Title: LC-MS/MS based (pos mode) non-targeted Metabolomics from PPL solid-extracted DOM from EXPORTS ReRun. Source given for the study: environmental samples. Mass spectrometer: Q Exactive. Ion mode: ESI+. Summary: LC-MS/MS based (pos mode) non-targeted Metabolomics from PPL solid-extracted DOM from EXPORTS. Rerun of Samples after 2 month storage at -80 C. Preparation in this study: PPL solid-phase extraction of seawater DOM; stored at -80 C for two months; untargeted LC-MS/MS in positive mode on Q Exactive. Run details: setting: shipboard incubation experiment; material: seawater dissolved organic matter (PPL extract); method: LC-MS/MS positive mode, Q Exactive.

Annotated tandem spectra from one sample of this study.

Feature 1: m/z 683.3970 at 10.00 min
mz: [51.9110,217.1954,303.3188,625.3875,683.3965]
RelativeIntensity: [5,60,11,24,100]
ann: [null,"C16H25+",null,null,"precursor"]
ID: Ion C34H60NaO12+, likely [M+Na]+ of C34H60O12; structure open. Another ion of the same compound would help confirm this.

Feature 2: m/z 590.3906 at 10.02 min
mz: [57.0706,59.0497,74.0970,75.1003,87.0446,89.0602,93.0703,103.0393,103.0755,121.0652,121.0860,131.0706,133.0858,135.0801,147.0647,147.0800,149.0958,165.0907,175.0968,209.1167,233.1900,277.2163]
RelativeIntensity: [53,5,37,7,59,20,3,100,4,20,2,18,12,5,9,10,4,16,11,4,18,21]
ann: ["C4H9+","C3H7O+",null,null,"C4H7O2+","C4H9O2+",null,"C4H7O3+","C5H11O2+","C8H9O+",null,"C6H11O3+","C6H13O3+","C9H11O+","C6H11O4+","C10H11O+",null,"C10H13O2+","C8H15O4+",null,"C16H25O+","C18H29O2+"]
ID: The ion is C30H56NO10+.

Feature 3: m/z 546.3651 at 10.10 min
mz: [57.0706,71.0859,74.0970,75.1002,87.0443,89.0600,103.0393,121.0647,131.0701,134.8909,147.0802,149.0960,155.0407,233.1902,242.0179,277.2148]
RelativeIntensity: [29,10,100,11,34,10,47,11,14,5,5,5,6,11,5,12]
ann: ["C4H9+","C5H11+",null,null,"C4H7O2+","C4H9O2+","C4H7O3+","C8H9O+","C6H11O3+",null,"C10H11O+","C10H13O+",null,"C16H25O+",null,null]
ID: The ion is C28H52NO9+.

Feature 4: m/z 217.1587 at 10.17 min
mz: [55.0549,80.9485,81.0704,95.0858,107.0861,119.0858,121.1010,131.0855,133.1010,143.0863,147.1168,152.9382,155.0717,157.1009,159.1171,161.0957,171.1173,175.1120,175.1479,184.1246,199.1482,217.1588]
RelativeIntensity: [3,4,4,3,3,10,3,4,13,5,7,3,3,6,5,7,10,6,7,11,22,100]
ann: ["C4H7+",null,"C6H9+","C7H11+","C8H11+","C9H11+ (C6H10O lost)","C9H13+ (C6H8O lost)","C10H11+ (C5H10O lost)","C10H13+ (C5H8O lost)","C11H11+ (C4H10O lost)","C11H15+ (C4H6O lost)",null,null,"C12H13+ (C3H8O lost)","C12H15+ (C3H6O lost)","C11H13O+ (C4H8 lost)","C13H15+ (C2H6O lost)","C12H15O+ (C3H6 lost)","C13H19+ (C2H2O lost)","C14H16+•","C15H19+ (H2O lost)","precursor"]
ID: The ion is C15H21O+.

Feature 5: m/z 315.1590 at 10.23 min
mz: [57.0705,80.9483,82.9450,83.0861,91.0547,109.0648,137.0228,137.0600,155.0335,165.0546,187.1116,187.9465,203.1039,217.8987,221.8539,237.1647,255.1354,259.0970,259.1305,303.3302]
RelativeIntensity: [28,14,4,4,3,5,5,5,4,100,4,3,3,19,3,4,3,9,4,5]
ann: ["C4H9+",null,null,"C6H11+",null,"C7H9O+","C7H5O3+","C8H9O2+",null,"C9H9O3+",null,null,null,null,null,null,null,"C15H15O4+ (C4H8 lost)",null,null]
ID: Ion C19H23O4+, likely [M+H]+ of C19H22O4; structure open.

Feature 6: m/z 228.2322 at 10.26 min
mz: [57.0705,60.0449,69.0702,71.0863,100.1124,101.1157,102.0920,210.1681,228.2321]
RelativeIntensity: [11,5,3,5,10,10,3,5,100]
ann: ["C4H9+","C2H6NO+","C5H9+","C5H11+","C6H14N+",null,"C5H12NO+",null,"precursor"]
ID: Ion C14H30NO+, likely [M+H]+ of C14H29NO; structure open.
Structure candidates for C14H29NO [M+H]+, most likely first: N-dodecylacetamide, CCCCCCCCCCCCNC(C)=O, p=0.35; other, p=0.65

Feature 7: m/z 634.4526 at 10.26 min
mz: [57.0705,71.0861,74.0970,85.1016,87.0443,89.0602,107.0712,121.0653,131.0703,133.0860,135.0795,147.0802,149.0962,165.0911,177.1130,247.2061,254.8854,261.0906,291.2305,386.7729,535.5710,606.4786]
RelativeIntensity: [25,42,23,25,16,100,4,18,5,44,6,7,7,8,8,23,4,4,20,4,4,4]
ann: ["C4H9+","C5H11+",null,"C6H13+","C4H7O2+","C4H9O2+","C4H11O3+","C8H9O+","C6H11O3+","C6H13O3+",null,"C10H11O+","C10H13O+","C10H13O2+","C8H17O4+","C17H27O+",null,null,null,null,null,null]
ID: The ion is C33H64NO10+.

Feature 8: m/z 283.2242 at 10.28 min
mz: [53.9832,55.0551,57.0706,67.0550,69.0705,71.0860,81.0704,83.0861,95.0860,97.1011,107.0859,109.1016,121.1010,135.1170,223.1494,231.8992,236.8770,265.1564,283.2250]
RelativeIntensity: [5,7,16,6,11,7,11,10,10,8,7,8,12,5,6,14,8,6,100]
ann: [null,"C4H7+","C4H9+","C5H7+","C5H9+","C5H11+","C6H9+","C6H11+","C7H11+","C7H13+","C8H11+","C8H13+","C9H13+","C10H15+",null,null,null,null,"precursor"]
ID: Ion C15H32NaO3+, likely [M+Na]+ of C15H32O3; structure open. Another ion of the same compound would help confirm this.
